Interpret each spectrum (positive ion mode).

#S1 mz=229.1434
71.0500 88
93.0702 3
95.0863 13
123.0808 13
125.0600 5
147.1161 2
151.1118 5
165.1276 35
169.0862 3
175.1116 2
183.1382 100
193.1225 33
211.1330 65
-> Likely formula C12H20O4 ([M+H]+, ion C12H21O4+). RT 1.8 min.
Peak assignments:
  71.0500: C4H7O+
  95.0863: C7H11+
  123.0808: C8H11O+
  125.0600: C7H9O2+
  151.1118: C10H15O+ (C2H6O3 lost)
  165.1276: C11H17O+ (CH2O2 + H2O lost)
  183.1382: C11H19O2+ (CH2O2 lost)
  193.1225: C12H17O2+ (2 H2O lost)
  211.1330: C12H19O3+ (H2O lost)

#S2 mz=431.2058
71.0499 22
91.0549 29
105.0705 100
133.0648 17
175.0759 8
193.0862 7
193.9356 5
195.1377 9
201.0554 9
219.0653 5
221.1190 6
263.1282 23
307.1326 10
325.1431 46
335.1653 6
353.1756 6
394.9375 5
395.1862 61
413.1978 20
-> Likely formula C24H30O7 ([M+H]+, ion C24H31O7+). RT 2.2 min.
Peak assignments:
  71.0499: C4H7O+
  91.0549: C7H7+
  105.0705: C8H9+
  133.0648: C9H9O+
  175.0759: C11H11O2+
  193.0862: C11H13O3+
  201.0554: C12H9O3+
  219.0653: C12H11O4+
  221.1190: C13H17O3+
  263.1282: C15H19O4+
  335.1653: C22H23O3+ (C2H8O4 lost)
  353.1756: C22H25O4+ (C2H6O3 lost)
  395.1862: C24H27O5+ (2 H2O lost)
  413.1978: C24H29O6+ (H2O lost)

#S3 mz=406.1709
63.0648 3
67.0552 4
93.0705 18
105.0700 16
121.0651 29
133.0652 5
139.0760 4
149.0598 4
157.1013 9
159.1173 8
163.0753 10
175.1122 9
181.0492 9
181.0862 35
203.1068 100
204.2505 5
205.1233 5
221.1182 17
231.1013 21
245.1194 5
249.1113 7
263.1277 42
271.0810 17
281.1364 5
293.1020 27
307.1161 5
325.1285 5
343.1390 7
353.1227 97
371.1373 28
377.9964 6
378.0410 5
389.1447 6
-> Likely formula C17H24O10 ([M+NH4]+, ion C17H28NO10+). RT 1.8 min.
Peak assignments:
  67.0552: C5H7+
  93.0705: C7H9+
  105.0700: C8H9+
  121.0651: C8H9O+
  133.0652: C9H9O+
  139.0760: C8H11O2+
  157.1013: C12H13+
  159.1173: C12H15+
  163.0753: C10H11O2+
  175.1122: C12H15O+
  181.0862: C10H13O3+
  203.1068: C13H15O2+
  205.1233: C13H17O2+
  221.1182: C13H17O3+
  293.1020: C15H17O6+
  325.1285: C16H21O7+ (CH7NO3 lost)
  343.1390: C16H23O8+ (CH5NO2 lost)
  389.1447: C17H25O10+ (NH3 lost)

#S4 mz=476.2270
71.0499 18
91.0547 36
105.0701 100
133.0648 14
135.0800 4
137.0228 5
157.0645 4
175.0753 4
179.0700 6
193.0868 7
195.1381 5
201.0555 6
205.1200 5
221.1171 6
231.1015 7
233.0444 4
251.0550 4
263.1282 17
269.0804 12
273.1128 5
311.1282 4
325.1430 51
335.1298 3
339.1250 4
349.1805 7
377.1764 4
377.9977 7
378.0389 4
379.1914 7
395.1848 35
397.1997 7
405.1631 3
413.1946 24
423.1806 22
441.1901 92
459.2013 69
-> Likely formula C25H30O8 ([M+NH4]+, ion C25H34NO8+). RT 1.8 min.
Peak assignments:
  71.0499: C4H7O+
  91.0547: C7H7+
  105.0701: C8H9+
  133.0648: C9H9O+
  157.0645: C11H9O+
  179.0700: C10H11O3+
  193.0868: C11H13O3+
  195.1381: C12H19O2+
  201.0555: C12H9O3+
  263.1282: C15H19O4+
  273.1128: C16H17O4+
  311.1282: C19H19O4+
  349.1805: C23H25O3+
  379.1914: C24H27O4+ (CH7NO4 lost)
  423.1806: C25H27O6+ (2 H2O + NH3 lost)
  459.2013: C25H31O8+ (NH3 lost)

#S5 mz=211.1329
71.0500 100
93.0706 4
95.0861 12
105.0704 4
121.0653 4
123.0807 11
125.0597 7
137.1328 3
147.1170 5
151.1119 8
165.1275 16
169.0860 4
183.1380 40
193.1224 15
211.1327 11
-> Composition C12H19O3+; not identified further. RT 1.8 min.
Peak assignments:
  71.0500: C4H7O+
  95.0861: C7H11+
  123.0807: C8H11O+ (C4H8O2 lost)
  125.0597: C7H9O2+ (C5H10O lost)
  147.1170: C11H15+ (CH2O2 + H2O lost)
  151.1119: C10H15O+ (C2H4O2 lost)
  165.1275: C11H17O+ (CH2O2 lost)
  169.0860: C9H13O3+ (C3H6 lost)
  183.1380: C11H19O2+ (CO lost)
  193.1224: C12H17O2+ (H2O lost)
  211.1327: precursor

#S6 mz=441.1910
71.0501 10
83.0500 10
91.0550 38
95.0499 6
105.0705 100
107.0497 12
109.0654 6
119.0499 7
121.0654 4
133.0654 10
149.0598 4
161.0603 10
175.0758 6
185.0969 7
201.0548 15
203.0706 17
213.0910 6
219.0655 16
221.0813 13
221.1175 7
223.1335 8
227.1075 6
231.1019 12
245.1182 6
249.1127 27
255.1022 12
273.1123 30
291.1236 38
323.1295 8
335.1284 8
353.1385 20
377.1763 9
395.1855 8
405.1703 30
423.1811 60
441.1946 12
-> Composition C25H29O7+; not identified further. RT 1.9 min.
Peak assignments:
  71.0501: C4H7O+
  83.0500: C5H7O+
  91.0550: C7H7+
  95.0499: C6H7O+
  105.0705: C8H9+
  107.0497: C7H7O+
  109.0654: C7H9O+
  119.0499: C8H7O+
  133.0654: C9H9O+
  161.0603: C10H9O2+
  175.0758: C11H11O2+
  185.0969: C13H13O+
  201.0548: C12H9O3+
  203.0706: C12H11O3+
  213.0910: C14H13O2+
  219.0655: C12H11O4+
  221.0813: C12H13O4+
  221.1175: C13H17O3+
  223.1335: C13H19O3+
  227.1075: C15H15O2+
  231.1019: C14H15O3+
  245.1182: C15H17O3+
  249.1127: C14H17O4+
  255.1022: C16H15O3+
  273.1123: C16H17O4+
  291.1236: C16H19O5+
  323.1295: C20H19O4+
  335.1284: C21H19O4+
  353.1385: C21H21O5+ (C4H8O2 lost)
  377.1763: C24H25O4+ (CH2O2 + H2O lost)
  395.1855: C24H27O5+ (CH2O2 lost)
  405.1703: C25H25O5+ (2 H2O lost)
  423.1811: C25H27O6+ (H2O lost)
  441.1946: precursor

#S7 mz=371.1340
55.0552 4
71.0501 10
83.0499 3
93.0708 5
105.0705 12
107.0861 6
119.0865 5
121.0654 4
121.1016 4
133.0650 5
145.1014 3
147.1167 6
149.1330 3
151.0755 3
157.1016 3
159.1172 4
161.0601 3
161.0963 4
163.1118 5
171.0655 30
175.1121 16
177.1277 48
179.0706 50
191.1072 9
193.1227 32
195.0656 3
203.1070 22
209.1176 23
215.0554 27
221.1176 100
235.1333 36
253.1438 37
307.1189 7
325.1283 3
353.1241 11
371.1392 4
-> Composition C17H23O9+; not identified further. RT 1.9 min.
Peak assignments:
  71.0501: C4H7O+
  93.0708: C7H9+
  105.0705: C8H9+
  107.0861: C8H11+
  119.0865: C9H11+
  121.0654: C8H9O+
  121.1016: C9H13+
  133.0650: C9H9O+
  147.1167: C11H15+
  161.0963: C11H13O+
  163.1118: C11H15O+
  171.0655: C8H11O4+
  175.1121: C12H15O+
  177.1277: C12H17O+
  179.0706: C10H11O3+
  191.1072: C12H15O2+
  193.1227: C12H17O2+
  203.1070: C13H15O2+
  209.1176: C12H17O3+
  215.0554: C9H11O6+
  221.1176: C13H17O3+
  235.1333: C14H19O3+
  253.1438: C14H21O4+
  307.1189: C16H19O6+ (CH2O2 + H2O lost)
  353.1241: C17H21O8+ (H2O lost)
  371.1392: precursor

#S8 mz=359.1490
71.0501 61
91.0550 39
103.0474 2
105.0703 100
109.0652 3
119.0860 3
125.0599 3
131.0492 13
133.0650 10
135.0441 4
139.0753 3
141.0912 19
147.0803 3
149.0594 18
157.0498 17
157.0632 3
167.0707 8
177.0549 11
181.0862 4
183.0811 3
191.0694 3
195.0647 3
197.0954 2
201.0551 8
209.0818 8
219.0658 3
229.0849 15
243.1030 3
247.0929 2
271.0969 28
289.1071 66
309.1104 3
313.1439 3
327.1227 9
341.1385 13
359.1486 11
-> Composition C20H23O6+; not identified further. RT 1.8 min.
Peak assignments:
  71.0501: C4H7O+
  91.0550: C7H7+
  105.0703: C8H9+
  131.0492: C9H7O+
  133.0650: C9H9O+
  141.0912: C8H13O2+
  149.0594: C9H9O2+
  157.0498: C7H9O4+
  167.0707: C9H11O3+
  177.0549: C10H9O3+
  181.0862: C10H13O3+
  201.0551: C12H9O3+
  209.0818: C11H13O4+
  271.0969: C16H15O4+ (C4H8O2 lost)
  289.1071: C16H17O5+ (C4H6O lost)
  327.1227: C19H19O5+ (CH4O lost)
  341.1385: C20H21O5+ (H2O lost)
  359.1486: precursor

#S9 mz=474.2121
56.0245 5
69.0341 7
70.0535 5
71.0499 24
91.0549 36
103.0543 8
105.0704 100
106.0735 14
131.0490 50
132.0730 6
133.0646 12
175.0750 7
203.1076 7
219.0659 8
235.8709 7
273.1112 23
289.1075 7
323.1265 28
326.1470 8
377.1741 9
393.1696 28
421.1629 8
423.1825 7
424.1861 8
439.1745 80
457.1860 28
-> Likely formula C25H28O8 ([M+NH4]+, ion C25H32NO8+). RT 2.2 min.
Peak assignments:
  69.0341: C4H5O+
  71.0499: C4H7O+
  91.0549: C7H7+
  103.0543: C8H7+
  105.0704: C8H9+
  131.0490: C9H7O+
  133.0646: C9H9O+
  203.1076: C13H15O2+
  219.0659: C12H11O4+
  289.1075: C16H17O5+
  393.1696: C24H25O5+ (CH7NO3 lost)
  457.1860: C25H29O8+ (NH3 lost)

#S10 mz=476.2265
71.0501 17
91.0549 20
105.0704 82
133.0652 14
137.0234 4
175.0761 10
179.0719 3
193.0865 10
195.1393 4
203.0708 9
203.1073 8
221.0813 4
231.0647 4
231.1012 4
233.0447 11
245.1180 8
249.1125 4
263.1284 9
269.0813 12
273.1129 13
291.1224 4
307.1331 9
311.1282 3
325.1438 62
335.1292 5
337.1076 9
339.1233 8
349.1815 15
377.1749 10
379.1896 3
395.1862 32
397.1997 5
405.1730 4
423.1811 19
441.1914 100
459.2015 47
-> Likely formula C25H30O8 ([M+NH4]+, ion C25H34NO8+). RT 2.0 min.
Peak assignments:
  71.0501: C4H7O+
  91.0549: C7H7+
  105.0704: C8H9+
  133.0652: C9H9O+
  175.0761: C11H11O2+
  193.0865: C11H13O3+
  195.1393: C12H19O2+
  203.0708: C12H11O3+
  203.1073: C13H15O2+
  221.0813: C12H13O4+
  233.0447: C12H9O5+
  245.1180: C15H17O3+
  263.1284: C15H19O4+
  269.0813: C16H13O4+
  273.1129: C16H17O4+
  325.1438: C20H21O4+
  349.1815: C23H25O3+
  377.1749: C24H25O4+ (CH9NO4 lost)
  395.1862: C24H27O5+ (CH7NO3 lost)
  423.1811: C25H27O6+ (2 H2O + NH3 lost)
  441.1914: C25H29O7+ (H2O + NH3 lost)
  459.2015: C25H31O8+ (NH3 lost)

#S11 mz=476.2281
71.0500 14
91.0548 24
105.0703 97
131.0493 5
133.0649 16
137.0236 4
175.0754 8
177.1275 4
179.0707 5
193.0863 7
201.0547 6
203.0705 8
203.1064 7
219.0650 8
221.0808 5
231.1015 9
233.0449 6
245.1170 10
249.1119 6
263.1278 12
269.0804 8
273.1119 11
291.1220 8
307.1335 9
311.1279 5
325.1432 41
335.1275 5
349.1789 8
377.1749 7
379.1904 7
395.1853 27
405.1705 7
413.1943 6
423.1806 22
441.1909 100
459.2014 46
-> Likely formula C25H30O8 ([M+NH4]+, ion C25H34NO8+). RT 2.0 min.
Peak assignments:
  71.0500: C4H7O+
  91.0548: C7H7+
  105.0703: C8H9+
  131.0493: C9H7O+
  133.0649: C9H9O+
  137.0236: C7H5O3+
  175.0754: C11H11O2+
  177.1275: C12H17O+
  179.0707: C10H11O3+
  193.0863: C11H13O3+
  201.0547: C12H9O3+
  203.0705: C12H11O3+
  221.0808: C12H13O4+
  233.0449: C12H9O5+
  263.1278: C15H19O4+
  311.1279: C19H19O4+
  377.1749: C24H25O4+ (CH9NO4 lost)
  379.1904: C24H27O4+ (CH7NO4 lost)
  395.1853: C24H27O5+ (CH7NO3 lost)
  405.1705: C25H25O5+ (H9NO3 lost)
  423.1806: C25H27O6+ (2 H2O + NH3 lost)
  441.1909: C25H29O7+ (H2O + NH3 lost)
  459.2014: C25H31O8+ (NH3 lost)

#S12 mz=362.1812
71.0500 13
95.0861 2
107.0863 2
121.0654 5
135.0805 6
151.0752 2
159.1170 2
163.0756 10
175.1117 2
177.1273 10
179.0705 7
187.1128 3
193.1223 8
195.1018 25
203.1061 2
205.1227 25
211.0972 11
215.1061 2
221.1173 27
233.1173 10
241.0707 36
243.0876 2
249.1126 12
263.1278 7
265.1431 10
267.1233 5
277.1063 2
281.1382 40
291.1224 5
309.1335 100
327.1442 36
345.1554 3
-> Likely formula C16H24O8 ([M+NH4]+, ion C16H28NO8+). RT 1.9 min.
Peak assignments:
  71.0500: C4H7O+
  121.0654: C8H9O+
  135.0805: C9H11O+
  163.0756: C10H11O2+
  177.1273: C12H17O+
  179.0705: C10H11O3+
  193.1223: C12H17O2+
  195.1018: C11H15O3+
  205.1227: C13H17O2+
  211.0972: C11H15O4+
  221.1173: C13H17O3+
  233.1173: C14H17O3+
  249.1126: C14H17O4+
  263.1278: C15H19O4+ (CH9NO4 lost)
  267.1233: C14H19O5+ (C2H9NO3 lost)
  309.1335: C16H21O6+ (2 H2O + NH3 lost)
  327.1442: C16H23O7+ (H2O + NH3 lost)

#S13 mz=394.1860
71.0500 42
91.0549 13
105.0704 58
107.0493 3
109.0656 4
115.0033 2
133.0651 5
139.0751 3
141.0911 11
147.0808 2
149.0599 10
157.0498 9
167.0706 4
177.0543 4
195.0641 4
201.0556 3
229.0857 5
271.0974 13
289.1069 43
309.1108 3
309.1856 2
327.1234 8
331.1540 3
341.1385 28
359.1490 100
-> Likely formula C20H24O7 ([M+NH4]+, ion C20H28NO7+). RT 1.8 min.
Peak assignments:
  71.0500: C4H7O+
  91.0549: C7H7+
  105.0704: C8H9+
  109.0656: C7H9O+
  133.0651: C9H9O+
  141.0911: C8H13O2+
  149.0599: C9H9O2+
  157.0498: C7H9O4+
  167.0706: C9H11O3+
  327.1234: C19H19O5+ (CH9NO2 lost)
  341.1385: C20H21O5+ (2 H2O + NH3 lost)
  359.1490: C20H23O6+ (H2O + NH3 lost)

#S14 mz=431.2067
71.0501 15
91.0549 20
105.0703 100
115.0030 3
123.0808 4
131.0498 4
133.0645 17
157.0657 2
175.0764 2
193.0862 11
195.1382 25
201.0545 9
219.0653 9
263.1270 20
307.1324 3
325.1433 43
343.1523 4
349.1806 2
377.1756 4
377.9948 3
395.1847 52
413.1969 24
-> Likely formula C24H30O7 ([M+H]+, ion C24H31O7+). RT 2.0 min.
Peak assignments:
  71.0501: C4H7O+
  91.0549: C7H7+
  105.0703: C8H9+
  131.0498: C9H7O+
  133.0645: C9H9O+
  193.0862: C11H13O3+
  195.1382: C12H19O2+
  201.0545: C12H9O3+
  219.0653: C12H11O4+
  413.1969: C24H29O6+ (H2O lost)

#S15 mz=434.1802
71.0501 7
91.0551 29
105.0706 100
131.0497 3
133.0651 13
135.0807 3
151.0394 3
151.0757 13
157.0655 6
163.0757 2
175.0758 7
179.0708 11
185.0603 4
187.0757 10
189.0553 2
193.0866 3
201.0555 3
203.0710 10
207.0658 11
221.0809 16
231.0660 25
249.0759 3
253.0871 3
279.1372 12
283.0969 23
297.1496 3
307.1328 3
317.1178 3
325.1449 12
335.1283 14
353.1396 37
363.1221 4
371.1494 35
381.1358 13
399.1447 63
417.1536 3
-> Likely formula C22H24O8 ([M+NH4]+, ion C22H28NO8+). RT 1.7 min.
Peak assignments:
  71.0501: C4H7O+
  91.0551: C7H7+
  105.0706: C8H9+
  133.0651: C9H9O+
  151.0757: C9H11O2+
  157.0655: C11H9O+
  175.0758: C11H11O2+
  179.0708: C10H11O3+
  187.0757: C12H11O2+
  203.0710: C12H11O3+
  207.0658: C11H11O4+
  221.0809: C12H13O4+
  231.0660: C13H11O4+
  283.0969: C17H15O4+
  325.1449: C20H21O4+
  335.1283: C21H19O4+ (CH9NO4 lost)
  353.1396: C21H21O5+ (CH7NO3 lost)
  371.1494: C21H23O6+ (CH5NO2 lost)
  381.1358: C22H21O6+ (2 H2O + NH3 lost)
  399.1447: C22H23O7+ (H2O + NH3 lost)

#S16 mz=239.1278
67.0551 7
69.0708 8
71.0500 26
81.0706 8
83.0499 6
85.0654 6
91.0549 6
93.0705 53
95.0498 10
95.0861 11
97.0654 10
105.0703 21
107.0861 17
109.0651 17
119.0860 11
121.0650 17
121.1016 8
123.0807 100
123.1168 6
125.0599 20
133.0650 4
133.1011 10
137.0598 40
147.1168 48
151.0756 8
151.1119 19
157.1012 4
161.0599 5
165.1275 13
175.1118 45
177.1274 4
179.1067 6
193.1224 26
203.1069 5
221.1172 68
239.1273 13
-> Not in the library, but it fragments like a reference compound (CC(C(=O)O)=C1CCC2(C)CCC(=O)C(C)C2C1=O) offset by -26.0157 = -C2H2. Likely C13H18O4, observed as [M+H]+. The scaffold is a hypothesis. RT 1.8 min.
Peak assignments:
  67.0551: C5H7+
  69.0708: C5H9+
  71.0500: C4H7O+
  81.0706: C6H9+
  83.0499: C5H7O+
  85.0654: C5H9O+
  91.0549: C7H7+
  93.0705: C7H9+
  95.0498: C6H7O+
  95.0861: C7H11+
  97.0654: C6H9O+
  105.0703: C8H9+
  107.0861: C8H11+
  109.0651: C7H9O+
  119.0860: C9H11+
  121.0650: C8H9O+
  121.1016: C9H13+
  123.0807: C8H11O+
  123.1168: C9H15+
  125.0599: C7H9O2+
  133.0650: C9H9O+
  133.1011: C10H13+
  147.1168: C11H15+ (C2H4O4 lost)
  151.0756: C9H11O2+ (C4H8O2 lost)
  151.1119: C10H15O+ (C3H4O3 lost)
  157.1012: C12H13+ (CH6O4 lost)
  165.1275: C11H17O+ (C2H2O3 lost)
  175.1118: C12H15O+ (CH2O2 + H2O lost)
  177.1274: C12H17O+ (CH2O3 lost)
  179.1067: C11H15O2+ (C2H4O2 lost)
  193.1224: C12H17O2+ (CH2O2 lost)
  203.1069: C13H15O2+ (2 H2O lost)
  221.1172: C13H17O3+ (H2O lost)
  239.1273: precursor

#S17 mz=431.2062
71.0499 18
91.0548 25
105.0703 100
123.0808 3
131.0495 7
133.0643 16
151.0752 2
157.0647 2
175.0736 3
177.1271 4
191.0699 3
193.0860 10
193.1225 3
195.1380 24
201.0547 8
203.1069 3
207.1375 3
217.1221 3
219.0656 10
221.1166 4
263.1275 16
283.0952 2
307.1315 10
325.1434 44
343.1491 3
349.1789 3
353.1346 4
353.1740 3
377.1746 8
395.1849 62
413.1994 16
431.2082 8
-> Likely formula C24H30O7 ([M+H]+, ion C24H31O7+). RT 2.1 min.
Peak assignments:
  71.0499: C4H7O+
  91.0548: C7H7+
  105.0703: C8H9+
  131.0495: C9H7O+
  193.0860: C11H13O3+
  195.1380: C12H19O2+
  201.0547: C12H9O3+
  219.0656: C12H11O4+
  325.1434: C20H21O4+
  431.2082: precursor

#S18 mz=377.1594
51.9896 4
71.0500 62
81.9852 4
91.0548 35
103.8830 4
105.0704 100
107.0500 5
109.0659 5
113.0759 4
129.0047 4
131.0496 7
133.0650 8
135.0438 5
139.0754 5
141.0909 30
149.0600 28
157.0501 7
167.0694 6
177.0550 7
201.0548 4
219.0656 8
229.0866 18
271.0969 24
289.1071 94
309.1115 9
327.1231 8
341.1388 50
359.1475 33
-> Composition C20H25O7+; not identified further. RT 1.8 min.
Peak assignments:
  71.0500: C4H7O+
  91.0548: C7H7+
  105.0704: C8H9+
  107.0500: C7H7O+
  109.0659: C7H9O+
  131.0496: C9H7O+
  133.0650: C9H9O+
  135.0438: C8H7O2+
  139.0754: C8H11O2+
  141.0909: C8H13O2+
  149.0600: C9H9O2+
  157.0501: C7H9O4+
  177.0550: C10H9O3+
  201.0548: C12H9O3+
  219.0656: C12H11O4+
  229.0866: C14H13O3+
  271.0969: C16H15O4+
  289.1071: C16H17O5+ (C4H8O2 lost)
  327.1231: C19H19O5+ (CH6O2 lost)
  341.1388: C20H21O5+ (2 H2O lost)

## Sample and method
Sample origin: Secamone ligustrifolia
Acquired on: Q Exactive
Sample metadata: method: Q Exactive, reverse phase C18, ESI positive; material: leaves; extract: ethyl acetate (100%)
Data set: sdiv ecometabolomics toydataset
Repository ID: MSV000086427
